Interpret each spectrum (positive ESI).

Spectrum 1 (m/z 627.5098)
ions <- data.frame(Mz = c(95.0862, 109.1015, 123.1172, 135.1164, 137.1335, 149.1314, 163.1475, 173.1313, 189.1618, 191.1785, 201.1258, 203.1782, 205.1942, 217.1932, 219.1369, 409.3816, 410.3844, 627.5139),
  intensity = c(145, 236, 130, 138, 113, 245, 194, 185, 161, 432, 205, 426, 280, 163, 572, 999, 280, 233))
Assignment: Composition C39H67N2O4+; not identified further. This ion alone may not settle the call. RT 1043 s.
Fragment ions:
  627.5139 precursor
  219.1369 C14H19O2+
  217.1932 C16H25+
  205.1942 C15H25+
  203.1782 C15H23+
  201.1258 C14H17O+
  191.1785 C14H23+
  189.1618 C14H21+
  173.1313 C13H17+
  163.1475 C12H19+
  149.1314 C11H17+
  137.1335 C10H17+
  135.1164 C10H15+
  123.1172 C9H15+
  109.1015 C8H13+
  95.0862 C7H11+

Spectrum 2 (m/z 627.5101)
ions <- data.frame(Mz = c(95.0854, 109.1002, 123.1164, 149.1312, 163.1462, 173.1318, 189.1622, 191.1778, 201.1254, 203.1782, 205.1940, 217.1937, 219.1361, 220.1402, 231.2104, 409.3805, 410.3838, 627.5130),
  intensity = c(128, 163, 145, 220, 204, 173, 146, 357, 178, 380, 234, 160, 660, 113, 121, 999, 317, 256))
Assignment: Composition C39H67N2O4+; not identified further. This ion alone may not settle the call. RT 1045 s.
Fragment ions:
  627.5130 precursor
  231.2104 C17H27+
  217.1937 C16H25+
  205.1940 C15H25+
  203.1782 C15H23+
  201.1254 C14H17O+
  191.1778 C14H23+
  189.1622 C14H21+
  173.1318 C13H17+
  163.1462 C12H19+
  149.1312 C11H17+
  123.1164 C9H15+
  109.1002 C8H13+
  95.0854 C7H11+

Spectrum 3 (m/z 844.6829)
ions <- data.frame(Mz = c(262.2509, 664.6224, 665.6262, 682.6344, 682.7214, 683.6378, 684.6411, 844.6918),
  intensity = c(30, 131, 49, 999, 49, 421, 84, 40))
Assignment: Likely formula C48H93NO10 ([M+H]+, ion C48H94NO10+). RT 1088 s.
Fragment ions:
  844.6918 precursor
  682.6344 C42H84NO5+ loss of C6H10O5
  664.6224 C42H82NO4+ loss of C6H12O6

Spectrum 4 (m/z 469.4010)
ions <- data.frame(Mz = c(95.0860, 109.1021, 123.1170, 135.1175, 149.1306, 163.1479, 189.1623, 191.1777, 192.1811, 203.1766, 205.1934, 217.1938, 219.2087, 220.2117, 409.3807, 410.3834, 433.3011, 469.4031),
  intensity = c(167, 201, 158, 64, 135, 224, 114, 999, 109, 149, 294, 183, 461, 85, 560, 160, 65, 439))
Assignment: Composition C32H53O2+; not identified further. RT 1093 s.
Fragment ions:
  469.4031 precursor
  409.3807 C30H49+ loss of C2H4O2
  219.2087 C16H27+
  217.1938 C16H25+
  205.1934 C15H25+
  203.1766 C15H23+
  191.1777 C14H23+
  189.1623 C14H21+
  163.1479 C12H19+
  149.1306 C11H17+
  135.1175 C10H15+
  123.1170 C9H15+
  109.1021 C8H13+
  95.0860 C7H11+

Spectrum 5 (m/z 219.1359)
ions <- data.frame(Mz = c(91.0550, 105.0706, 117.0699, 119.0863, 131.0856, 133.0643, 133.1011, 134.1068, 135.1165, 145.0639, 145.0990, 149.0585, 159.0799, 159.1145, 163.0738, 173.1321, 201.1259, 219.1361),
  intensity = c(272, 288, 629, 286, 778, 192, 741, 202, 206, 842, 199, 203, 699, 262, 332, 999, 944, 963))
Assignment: Level 4: C14H19O2+. RT 1102 s.
Fragment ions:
  219.1361 precursor
  201.1259 C14H17O+ loss of H2O
  173.1321 C13H17+ loss of CH2O2
  163.0738 C10H11O2+ loss of C4H8
  159.0799 C11H11O+ loss of C3H8O
  149.0585 C9H9O2+ loss of C5H10
  145.0990 C11H13+ loss of C3H6O2
  145.0639 C10H9O+ loss of C4H10O
  135.1165 C10H15+ loss of C4H4O2
  133.1011 C10H13+ loss of C4H6O2
  133.0643 C9H9O+ loss of C5H10O
  131.0856 C10H11+ loss of C4H8O2
  119.0863 C9H11+ loss of C5H8O2
  117.0699 C9H9+ loss of C5H10O2
  105.0706 C8H9+ loss of C6H10O2
  91.0550 C7H7+ loss of C7H12O2

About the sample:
Sample origin: Euphorbia fiherenensis
Mass spectrometer: Maxis II q-TOF
Preparation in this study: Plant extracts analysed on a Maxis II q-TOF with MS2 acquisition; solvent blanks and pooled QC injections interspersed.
Material: trunk
Data set: Various plant parts
